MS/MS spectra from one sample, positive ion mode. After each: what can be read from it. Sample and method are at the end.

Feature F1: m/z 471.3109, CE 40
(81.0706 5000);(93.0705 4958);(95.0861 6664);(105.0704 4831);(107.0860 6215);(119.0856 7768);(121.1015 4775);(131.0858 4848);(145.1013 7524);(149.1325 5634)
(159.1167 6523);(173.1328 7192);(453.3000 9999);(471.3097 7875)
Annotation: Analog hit: a known compound | CC1(C(=O)O)CCC2(C)CCC3(C)C(=C2C1)CC(=O)C1C2(C)CCC(=O)C(C)(C)C2CCC13C | [M+H]+ | delta +1.9793 | +O -CH2. So [M+H]+ of C29H42O5. The scaffold is a hypothesis. Eluted at 5.8 min.
Peak formulas, by exact mass: 81.0706: C6H9+; 93.0705: C7H9+; 95.0861: C7H11+; 105.0704: C8H9+; 107.0860: C8H11+; 119.0856: C9H11+; 121.1015: C9H13+; 131.0858: C10H11+; 145.1013: C11H13+; 149.1325: C11H17+; 159.1167: C12H15+; 173.1328: C13H17+; 453.3000: C29H41O4+ (loss of H2O); 471.3097: precursor

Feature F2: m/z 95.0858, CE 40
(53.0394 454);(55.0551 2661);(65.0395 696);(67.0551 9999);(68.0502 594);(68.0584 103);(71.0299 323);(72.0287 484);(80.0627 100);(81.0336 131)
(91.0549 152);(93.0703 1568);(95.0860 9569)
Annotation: The ion is C7H11+. Possibly formed in the source. Eluted at 6.0 min.
Peak formulas, by exact mass: 53.0394: C4H5+ (loss of C3H6); 55.0551: C4H7+ (loss of C3H4); 65.0395: C5H5+ (loss of C2H6); 67.0551: C5H7+ (loss of C2H4); 95.0860: precursor

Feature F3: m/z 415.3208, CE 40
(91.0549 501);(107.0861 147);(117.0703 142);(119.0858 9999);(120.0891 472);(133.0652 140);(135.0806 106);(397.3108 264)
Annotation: The ion is C27H43O3+. Eluted at 5.6 min.
Peak formulas, by exact mass: 91.0549: C7H7+; 119.0858: C9H11+
Ranked candidates: 3beta-HYDROXYISOALLOSPIROST-9(11)-ENE, CC1CCC2(OC1)OC1CC3C4CCC5CC(O)CCC5(C)C4=CCC3(C)C1C2C as [M+H]+ 0.15; Delta4-dafachronate, CC(CCCC(C)C1CCC2C3CCC4=CC(=O)CCC4(C)C3CCC12C)C(=O)O as [M+H]+ 0.04; CCC1C(O)C2C(CC(O)C3(C)C(C(C)CC(C)C(=O)O)CCC23)C2(C)CCC(O)CC12 as [M+H-2H2O]+ 0.03; none of these 0.78

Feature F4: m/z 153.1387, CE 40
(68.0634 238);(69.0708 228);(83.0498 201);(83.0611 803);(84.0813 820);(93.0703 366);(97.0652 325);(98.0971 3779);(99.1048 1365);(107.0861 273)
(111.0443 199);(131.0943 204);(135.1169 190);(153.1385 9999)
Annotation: The ion is C9H17N2+. Eluted at 5.8 min.
Peak formulas, by exact mass: 69.0708: C5H9+ (loss of C4H8N2); 83.0611: C4H7N2+ (loss of C5H10); 84.0813: C5H10N+ (loss of C4H7N); 93.0703: C7H9+ (loss of C2H8N2); 98.0971: C6H12N+ (loss of C3H5N); 107.0861: C8H11+ (loss of CH6N2); 153.1385: precursor

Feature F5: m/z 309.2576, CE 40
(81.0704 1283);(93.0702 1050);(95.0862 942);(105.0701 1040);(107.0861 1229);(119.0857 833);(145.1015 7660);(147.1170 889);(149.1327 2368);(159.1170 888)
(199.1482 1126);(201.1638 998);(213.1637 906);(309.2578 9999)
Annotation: The ion is C23H33+. Possibly formed in the source. Eluted at 5.6 min.
Peak formulas, by exact mass: 81.0704: C6H9+; 93.0702: C7H9+; 95.0862: C7H11+; 105.0701: C8H9+; 107.0861: C8H11+; 119.0857: C9H11+; 145.1015: C11H13+; 147.1170: C11H15+; 149.1327: C11H17+; 159.1170: C12H15+; 199.1482: C15H19+; 201.1638: C15H21+; 213.1637: C16H21+ (loss of C7H12); 309.2578: precursor

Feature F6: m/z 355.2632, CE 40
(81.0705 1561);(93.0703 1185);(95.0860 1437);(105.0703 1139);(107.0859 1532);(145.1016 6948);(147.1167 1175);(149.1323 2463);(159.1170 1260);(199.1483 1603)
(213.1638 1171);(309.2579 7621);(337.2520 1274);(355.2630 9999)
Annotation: The ion is C24H35O2+. Likely class: Steroids and steroid derivatives. Possibly formed in the source. Eluted at 5.6 min.
Peak formulas, by exact mass: 81.0705: C6H9+; 93.0703: C7H9+; 95.0860: C7H11+; 105.0703: C8H9+; 107.0859: C8H11+; 145.1016: C11H13+; 147.1167: C11H15+; 149.1323: C11H17+; 159.1170: C12H15+; 199.1483: C15H19+; 213.1638: C16H21+; 309.2579: C23H33+ (loss of CH2O2); 355.2630: precursor

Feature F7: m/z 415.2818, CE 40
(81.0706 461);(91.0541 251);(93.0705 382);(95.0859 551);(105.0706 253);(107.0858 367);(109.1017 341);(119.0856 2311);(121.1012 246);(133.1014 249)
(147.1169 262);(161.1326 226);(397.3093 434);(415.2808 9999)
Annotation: [M+Na]+ of C24H40O4. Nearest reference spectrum Deoxycholic acid, CC(CCC(=O)O)C1CCC2C3CCC4CC(O)CCC4(C)C3CC(O)C12C; the fit is partial, so an isomer is as likely. Class: Lipids and lipid-like molecules / Steroids and steroid derivatives. Eluted at 6.1 min.
Peak formulas, by exact mass: 81.0706: C6H9+; 91.0541: C7H7+; 93.0705: C7H9+; 95.0859: C7H11+; 105.0706: C8H9+; 107.0858: C8H11+; 109.1017: C8H13+; 119.0856: C9H11+; 121.1012: C9H13+; 133.1014: C10H13+; 147.1169: C11H15+; 161.1326: C12H17+; 415.2808: precursor

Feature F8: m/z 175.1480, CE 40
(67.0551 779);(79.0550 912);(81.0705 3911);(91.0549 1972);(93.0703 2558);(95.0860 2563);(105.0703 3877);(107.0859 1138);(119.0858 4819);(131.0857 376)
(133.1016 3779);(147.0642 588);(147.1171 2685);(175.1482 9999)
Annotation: The ion is C13H19+. Eluted at 6.1 min.
Peak formulas, by exact mass: 67.0551: C5H7+; 79.0550: C6H7+ (loss of C7H12); 81.0705: C6H9+ (loss of C7H10); 91.0549: C7H7+ (loss of C6H12); 93.0703: C7H9+ (loss of C6H10); 95.0860: C7H11+ (loss of C6H8); 105.0703: C8H9+ (loss of C5H10); 107.0859: C8H11+ (loss of C5H8); 119.0858: C9H11+ (loss of C4H8); 131.0857: C10H11+ (loss of C3H8); 133.1016: C10H13+ (loss of C3H6); 147.1171: C11H15+ (loss of C2H4); 175.1482: precursor

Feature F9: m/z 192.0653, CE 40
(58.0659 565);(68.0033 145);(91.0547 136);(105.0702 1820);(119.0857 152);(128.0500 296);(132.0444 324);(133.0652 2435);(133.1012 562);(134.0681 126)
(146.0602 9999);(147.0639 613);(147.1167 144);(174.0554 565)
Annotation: The ion is C10H10NO3+. Likely class: Indoles and derivatives. Eluted at 6.0 min.
Peak formulas, by exact mass: 105.0702: C8H9+ (loss of C2HNO3); 133.0652: C9H9O+ (loss of CHNO2); 146.0602: C9H8NO+ (loss of CH2O2); 174.0554: C10H8NO2+ (loss of H2O)

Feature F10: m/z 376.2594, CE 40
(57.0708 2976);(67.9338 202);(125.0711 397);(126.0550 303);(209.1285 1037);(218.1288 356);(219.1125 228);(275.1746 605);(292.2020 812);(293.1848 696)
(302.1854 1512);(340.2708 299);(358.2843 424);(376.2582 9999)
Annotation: No confident match or formula. Eluted at 5.6 min.

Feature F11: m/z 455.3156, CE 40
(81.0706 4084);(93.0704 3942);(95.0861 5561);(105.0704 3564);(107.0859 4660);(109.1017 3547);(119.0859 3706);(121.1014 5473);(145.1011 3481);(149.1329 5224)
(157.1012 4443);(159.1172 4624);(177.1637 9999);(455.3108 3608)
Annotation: Level 3: related to the [M+H-H2O]+ ion of enoxolone, CC1(C(=O)O)CCC2(C)CCC3(C)C(=CC(=O)C4C5(C)CCC(O)C(C)(C)C5CCC43C)C2C1, with +O -CH2 (+1.9793 Da). That gives C29H43O4+. The formula is firmer than the structure. Eluted at 6.0 min.
Peak formulas, by exact mass: 81.0706: C6H9+; 93.0704: C7H9+; 95.0861: C7H11+; 105.0704: C8H9+; 107.0859: C8H11+; 109.1017: C8H13+; 119.0859: C9H11+; 121.1014: C9H13+; 145.1011: C11H13+; 149.1329: C11H17+; 157.1012: C12H13+; 159.1172: C12H15+

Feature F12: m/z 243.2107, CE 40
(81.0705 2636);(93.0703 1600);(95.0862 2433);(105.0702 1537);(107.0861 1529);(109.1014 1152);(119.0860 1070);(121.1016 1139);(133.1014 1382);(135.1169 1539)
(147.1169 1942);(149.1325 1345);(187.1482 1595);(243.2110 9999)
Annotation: The ion is C18H27+. Eluted at 6.1 min.
Peak formulas, by exact mass: 81.0705: C6H9+; 93.0703: C7H9+; 95.0862: C7H11+; 105.0702: C8H9+; 107.0861: C8H11+; 109.1014: C8H13+; 119.0860: C9H11+; 121.1016: C9H13+; 133.1014: C10H13+; 135.1169: C10H15+; 147.1169: C11H15+ (loss of C7H12); 149.1325: C11H17+ (loss of C7H10); 187.1482: C14H19+ (loss of C4H8); 243.2110: precursor

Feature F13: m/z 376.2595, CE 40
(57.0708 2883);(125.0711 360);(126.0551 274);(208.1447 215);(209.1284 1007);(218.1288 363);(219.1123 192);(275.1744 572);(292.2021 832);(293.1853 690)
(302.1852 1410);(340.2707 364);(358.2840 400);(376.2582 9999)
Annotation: Unknown. Eluted at 5.5 min.

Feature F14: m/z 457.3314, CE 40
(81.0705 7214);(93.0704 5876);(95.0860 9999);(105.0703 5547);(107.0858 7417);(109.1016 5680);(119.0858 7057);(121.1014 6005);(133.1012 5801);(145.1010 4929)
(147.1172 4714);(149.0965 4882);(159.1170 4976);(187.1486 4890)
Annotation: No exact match. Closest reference: Asiatic Acid, CC1CCC2(C(=O)O)CCC3(C)C(=CCC4C5(C)CC(O)C(O)C(C)(CO)C5CCC43C)C2C1C ([M+H-H2O]+ 471.3469), shifted by -14.0157 (-CH2). That gives C29H45O4+. Treat the relationship as a lead only. Eluted at 5.6 min.
Peak formulas, by exact mass: 81.0705: C6H9+; 93.0704: C7H9+; 95.0860: C7H11+; 105.0703: C8H9+; 107.0858: C8H11+; 109.1016: C8H13+; 119.0858: C9H11+; 121.1014: C9H13+; 133.1012: C10H13+; 145.1010: C11H13+; 147.1172: C11H15+; 159.1170: C12H15+; 187.1486: C14H19+

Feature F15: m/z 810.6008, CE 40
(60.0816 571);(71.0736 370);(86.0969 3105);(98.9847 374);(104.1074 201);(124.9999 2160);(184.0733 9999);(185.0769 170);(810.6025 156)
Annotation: Level 3: PC 38:4 | C46H84NO8P | [M+H]+. Eluted at 5.9 min.
Peak formulas, by exact mass: 60.0816: C3H10N+; 86.0969: C5H12N+; 124.9999: C2H6O4P+; 184.0733: C5H15NO4P+; 810.6025: precursor

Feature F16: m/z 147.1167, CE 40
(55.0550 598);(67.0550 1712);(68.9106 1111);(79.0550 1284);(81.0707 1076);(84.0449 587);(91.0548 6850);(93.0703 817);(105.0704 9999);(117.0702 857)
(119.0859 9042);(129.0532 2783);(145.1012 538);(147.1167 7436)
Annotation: The ion is C11H15+. Possibly an in-source product of F12. Eluted at 6.1 min.
Peak formulas, by exact mass: 55.0550: C4H7+ (loss of C7H8); 67.0550: C5H7+ (loss of C6H8); 79.0550: C6H7+ (loss of C5H8); 81.0707: C6H9+ (loss of C5H6); 91.0548: C7H7+ (loss of C4H8); 93.0703: C7H9+ (loss of C4H6); 105.0704: C8H9+ (loss of C3H6); 117.0702: C9H9+ (loss of C2H6); 119.0859: C9H11+ (loss of C2H4); 147.1167: precursor

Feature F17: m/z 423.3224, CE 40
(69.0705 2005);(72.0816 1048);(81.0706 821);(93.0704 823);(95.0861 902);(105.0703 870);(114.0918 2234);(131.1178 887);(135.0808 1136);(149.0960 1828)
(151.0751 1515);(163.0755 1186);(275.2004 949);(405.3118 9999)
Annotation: The ion is C24H43N2O4+. Eluted at 5.7 min.
Peak formulas, by exact mass: 69.0705: C5H9+; 72.0816: C4H10N+; 81.0706: C6H9+; 93.0704: C7H9+; 95.0861: C7H11+; 105.0703: C8H9+; 114.0918: C6H12NO+; 131.1178: C6H15N2O+; 135.0808: C9H11O+; 149.0960: C10H13O+; 151.0751: C9H11O2+; 163.0755: C10H11O2+; 275.2004: C18H27O2+; 405.3118: C24H41N2O3+ (loss of H2O)

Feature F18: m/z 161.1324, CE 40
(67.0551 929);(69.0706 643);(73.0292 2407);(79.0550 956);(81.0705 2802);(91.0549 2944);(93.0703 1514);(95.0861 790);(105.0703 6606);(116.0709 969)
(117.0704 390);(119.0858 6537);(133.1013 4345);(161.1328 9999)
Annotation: The ion is C12H17+. Eluted at 6.1 min.
Peak formulas, by exact mass: 67.0551: C5H7+ (loss of C7H10); 69.0706: C5H9+ (loss of C7H8); 79.0550: C6H7+ (loss of C6H10); 81.0705: C6H9+ (loss of C6H8); 91.0549: C7H7+ (loss of C5H10); 93.0703: C7H9+ (loss of C5H8); 95.0861: C7H11+ (loss of C5H6); 105.0703: C8H9+ (loss of C4H8); 117.0704: C9H9+ (loss of C3H8); 119.0858: C9H11+ (loss of C3H6); 133.1013: C10H13+ (loss of C2H4); 161.1328: precursor

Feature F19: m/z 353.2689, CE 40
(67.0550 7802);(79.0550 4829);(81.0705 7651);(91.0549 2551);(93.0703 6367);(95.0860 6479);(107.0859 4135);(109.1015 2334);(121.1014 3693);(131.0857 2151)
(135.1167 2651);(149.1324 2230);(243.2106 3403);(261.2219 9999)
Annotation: Lipid MG 18:3 (C21H36O4, [M+H]+); chains and positions are not fixed. Eluted at 6.1 min.
Peak formulas, by exact mass: 67.0550: C5H7+; 79.0550: C6H7+; 81.0705: C6H9+; 91.0549: C7H7+; 93.0703: C7H9+; 95.0860: C7H11+; 107.0859: C8H11+; 109.1015: C8H13+; 121.1014: C9H13+; 131.0857: C10H11+; 135.1167: C10H15+; 149.1324: C11H17+; 243.2106: C18H27+; 261.2219: C18H29O+ (loss of C3H8O3)

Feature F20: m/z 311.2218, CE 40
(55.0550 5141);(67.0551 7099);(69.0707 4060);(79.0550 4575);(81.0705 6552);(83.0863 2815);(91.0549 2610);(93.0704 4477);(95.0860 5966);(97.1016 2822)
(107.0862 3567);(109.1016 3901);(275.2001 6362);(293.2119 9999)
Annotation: The ion is C18H31O4+. Eluted at 5.8 min.
Peak formulas, by exact mass: 55.0550: C4H7+; 67.0551: C5H7+; 69.0707: C5H9+; 79.0550: C6H7+; 81.0705: C6H9+; 83.0863: C6H11+; 91.0549: C7H7+; 93.0704: C7H9+; 95.0860: C7H11+; 97.1016: C7H13+; 107.0862: C8H11+; 109.1016: C8H13+; 293.2119: C18H29O3+ (loss of H2O)

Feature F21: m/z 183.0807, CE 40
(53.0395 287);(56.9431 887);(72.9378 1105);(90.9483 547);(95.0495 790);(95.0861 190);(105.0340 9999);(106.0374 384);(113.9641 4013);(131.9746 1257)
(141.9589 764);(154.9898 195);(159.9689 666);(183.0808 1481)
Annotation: [M+H]+ of C13H10O: Benzophenone, O=C(c1ccccc1)c1ccccc1. Likely class: Benzene and substituted derivatives. Eluted at 5.8 min.
Peak formulas, by exact mass: 95.0495: C6H7O+ (loss of C7H4); 105.0340: C7H5O+ benzoyl; 183.0808: precursor
Ranked candidates for C13H10O [M+H]+: Benzophenone, O=C(c1ccccc1)c1ccccc1 0.94; none of these 0.06

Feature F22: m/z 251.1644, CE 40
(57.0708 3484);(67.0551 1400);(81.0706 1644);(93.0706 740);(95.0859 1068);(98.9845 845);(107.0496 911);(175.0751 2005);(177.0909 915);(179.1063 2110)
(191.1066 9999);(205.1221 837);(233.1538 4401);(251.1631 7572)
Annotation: No confident match or formula. Eluted at 5.9 min.

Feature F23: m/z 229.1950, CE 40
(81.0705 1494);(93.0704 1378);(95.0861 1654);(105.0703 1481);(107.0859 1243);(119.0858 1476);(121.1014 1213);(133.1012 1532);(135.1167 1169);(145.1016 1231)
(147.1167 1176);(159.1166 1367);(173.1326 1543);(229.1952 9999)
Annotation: The ion is C17H25+. Eluted at 6.1 min.
Peak formulas, by exact mass: 81.0705: C6H9+; 93.0704: C7H9+; 95.0861: C7H11+; 105.0703: C8H9+; 107.0859: C8H11+; 119.0858: C9H11+; 121.1014: C9H13+; 133.1012: C10H13+ (loss of C7H12); 135.1167: C10H15+ (loss of C7H10); 145.1016: C11H13+ (loss of C6H12); 147.1167: C11H15+ (loss of C6H10); 159.1166: C12H15+ (loss of C5H10); 173.1326: C13H17+ (loss of C4H8); 229.1952: precursor

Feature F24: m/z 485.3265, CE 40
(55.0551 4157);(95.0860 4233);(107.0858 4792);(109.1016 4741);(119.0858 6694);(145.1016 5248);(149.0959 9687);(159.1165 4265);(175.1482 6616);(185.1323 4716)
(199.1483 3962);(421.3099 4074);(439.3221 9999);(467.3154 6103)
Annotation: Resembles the [M+H-H2O]+ spectrum of Asiatic Acid (CC1CCC2(C(=O)O)CCC3(C)C(=CCC4C5(C)CC(O)C(O)C(C)(CO)C5CCC43C)C2C1C, m/z 471.3469); the precursor differs by +O -H2. That gives C30H45O5+. Probably CH2 oxidized to a carbonyl; the site is not known. The link is tentative. Eluted at 5.7 min.
Peak formulas, by exact mass: 55.0551: C4H7+; 95.0860: C7H11+; 107.0858: C8H11+; 109.1016: C8H13+; 119.0858: C9H11+; 145.1016: C11H13+; 149.0959: C10H13O+; 159.1165: C12H15+; 175.1482: C13H19+; 199.1483: C15H19+; 421.3099: C29H41O2+ (loss of CH2O2 + H2O); 439.3221: C29H43O3+ (loss of CH2O2); 467.3154: C30H43O4+ (loss of H2O)

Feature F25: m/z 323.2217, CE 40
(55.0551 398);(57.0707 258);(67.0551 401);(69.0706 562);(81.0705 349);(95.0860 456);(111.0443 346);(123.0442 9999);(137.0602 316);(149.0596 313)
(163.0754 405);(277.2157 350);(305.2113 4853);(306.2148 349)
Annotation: Likely formula C19H30O4 ([M+H]+, ion C19H31O4+). Eluted at 5.6 min.
Peak formulas, by exact mass: 67.0551: C5H7+; 69.0706: C5H9+; 95.0860: C7H11+; 123.0442: C7H7O2+; 163.0754: C10H11O2+; 305.2113: C19H29O3+ (loss of H2O)
Ranked candidates for C19H30O4 [M+H]+: O=C(O)CCCCCCCCCCCCc1cc(O)cc(O)c1 (in silico) 0.17; none of these 0.83

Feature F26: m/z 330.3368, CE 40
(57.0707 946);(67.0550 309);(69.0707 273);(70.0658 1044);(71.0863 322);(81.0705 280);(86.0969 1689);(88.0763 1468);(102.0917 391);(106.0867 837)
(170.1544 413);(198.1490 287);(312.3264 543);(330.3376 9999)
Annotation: The ion is C20H44NO2+. Eluted at 5.8 min.
Peak formulas, by exact mass: 57.0707: C4H9+; 67.0550: C5H7+; 69.0707: C5H9+; 71.0863: C5H11+; 81.0705: C6H9+; 170.1544: C10H20NO+; 312.3264: C20H42NO+ (loss of H2O); 330.3376: precursor

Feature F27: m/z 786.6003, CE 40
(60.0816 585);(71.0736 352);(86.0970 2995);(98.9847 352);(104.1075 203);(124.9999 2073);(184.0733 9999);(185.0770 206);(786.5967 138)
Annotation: Level 3: PC 36:2 | C44H84NO8P | [M+H]+. Eluted at 5.6 min.
Peak formulas, by exact mass: 60.0816: C3H10N+; 86.0970: C5H12N+; 124.9999: C2H6O4P+; 184.0733: C5H15NO4P+; 786.5967: precursor

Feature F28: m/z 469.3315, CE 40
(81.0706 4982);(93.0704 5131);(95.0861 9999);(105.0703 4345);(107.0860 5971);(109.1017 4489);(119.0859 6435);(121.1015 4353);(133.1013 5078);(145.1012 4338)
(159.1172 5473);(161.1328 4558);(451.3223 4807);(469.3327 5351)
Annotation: Likely formula C30H44O4 ([M+H]+, ion C30H45O4+). Likely class: Prenol lipids. Eluted at 5.7 min.
Peak formulas, by exact mass: 81.0706: C6H9+; 93.0704: C7H9+; 95.0861: C7H11+; 105.0703: C8H9+; 107.0860: C8H11+; 109.1017: C8H13+; 119.0859: C9H11+; 121.1015: C9H13+; 133.1013: C10H13+; 145.1012: C11H13+; 159.1172: C12H15+; 161.1328: C12H17+; 451.3223: C30H43O3+ (loss of H2O); 469.3327: precursor

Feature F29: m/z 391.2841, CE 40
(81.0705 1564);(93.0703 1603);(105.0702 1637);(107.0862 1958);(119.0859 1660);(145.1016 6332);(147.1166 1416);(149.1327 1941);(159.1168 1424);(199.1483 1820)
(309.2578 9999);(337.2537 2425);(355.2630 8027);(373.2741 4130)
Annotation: 12-Ketolithocholic acid, C24H38O4, [M+H]+, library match (level 2). SMILES CC12CCC(O)CC1CCC1C2CC(=O)C2(C)C(C(C)CCC(=O)O)CCC12. Class: Steroids and steroid derivatives. Eluted at 5.6 min.
Peak formulas, by exact mass: 81.0705: C6H9+; 93.0703: C7H9+; 105.0702: C8H9+; 107.0862: C8H11+; 119.0859: C9H11+; 145.1016: C11H13+; 147.1166: C11H15+; 149.1327: C11H17+; 159.1168: C12H15+; 199.1483: C15H19+; 309.2578: C23H33+ (loss of CH6O4); 337.2537: C24H33O+ (loss of 3 H2O); 355.2630: C24H35O2+ (loss of 2 H2O); 373.2741: C24H37O3+ (loss of H2O)

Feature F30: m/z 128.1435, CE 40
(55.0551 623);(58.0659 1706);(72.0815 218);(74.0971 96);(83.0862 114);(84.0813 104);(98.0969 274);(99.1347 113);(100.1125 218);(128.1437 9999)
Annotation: The ion is C8H18N+. Eluted at 5.8 min.
Peak formulas, by exact mass: 55.0551: C4H7+ (loss of C4H11N); 58.0659: C3H8N+ (loss of C5H10); 72.0815: C4H10N+ (loss of C4H8); 74.0971: C4H12N+ (loss of C4H6); 83.0862: C6H11+ (loss of C2H7N); 84.0813: C5H10N+ (loss of C3H8); 98.0969: C6H12N+ (loss of C2H6); 100.1125: C6H14N+ (loss of C2H4); 128.1437: precursor

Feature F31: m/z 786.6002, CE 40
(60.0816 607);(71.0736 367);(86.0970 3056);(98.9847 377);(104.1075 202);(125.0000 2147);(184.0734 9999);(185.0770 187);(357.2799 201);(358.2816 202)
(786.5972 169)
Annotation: Fragments are those of a phosphatidylcholine. Mass fits PC 36:2, C44H84NO8P, as [M+H]+. Eluted at 5.9 min.
Peak formulas, by exact mass: 60.0816: C3H10N+; 86.0970: C5H12N+; 125.0000: C2H6O4P+; 184.0734: C5H15NO4P+; 786.5972: precursor

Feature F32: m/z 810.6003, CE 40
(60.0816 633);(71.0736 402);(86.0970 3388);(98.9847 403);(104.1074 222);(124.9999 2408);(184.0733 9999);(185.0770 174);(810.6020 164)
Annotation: [M+H]+ of PC 38:4, C46H84NO8P (rule-based lipid annotation). Eluted at 5.5 min.
Peak formulas, by exact mass: 60.0816: C3H10N+; 86.0970: C5H12N+; 98.9847: H4O4P+; 124.9999: C2H6O4P+; 184.0733: C5H15NO4P+; 810.6020: precursor

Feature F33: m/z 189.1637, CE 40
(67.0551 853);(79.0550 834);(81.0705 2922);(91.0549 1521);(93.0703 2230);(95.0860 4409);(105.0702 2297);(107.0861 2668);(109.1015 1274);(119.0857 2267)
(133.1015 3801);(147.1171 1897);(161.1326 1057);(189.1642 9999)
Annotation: The ion is C14H21+. Eluted at 6.1 min.
Peak formulas, by exact mass: 67.0551: C5H7+; 79.0550: C6H7+; 81.0705: C6H9+; 91.0549: C7H7+ (loss of C7H14); 93.0703: C7H9+ (loss of C7H12); 95.0860: C7H11+ (loss of C7H10); 105.0702: C8H9+ (loss of C6H12); 107.0861: C8H11+ (loss of C6H10); 109.1015: C8H13+ (loss of C6H8); 119.0857: C9H11+ (loss of C5H10); 133.1015: C10H13+ (loss of C4H8); 147.1171: C11H15+ (loss of C3H6); 161.1326: C12H17+ (loss of C2H4); 189.1642: precursor

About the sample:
Sample origin: Mus musculus
Acquired on: ABI Sciex 5600 TripleTOF
Treatment: ovariectomy plus saline injection
Material: Feces
This injection: chromatography: Reversed phase; ACQUITY UPLC BEH C18 (100 x 2.1mm,1.7um); sample source: feces
Dataset: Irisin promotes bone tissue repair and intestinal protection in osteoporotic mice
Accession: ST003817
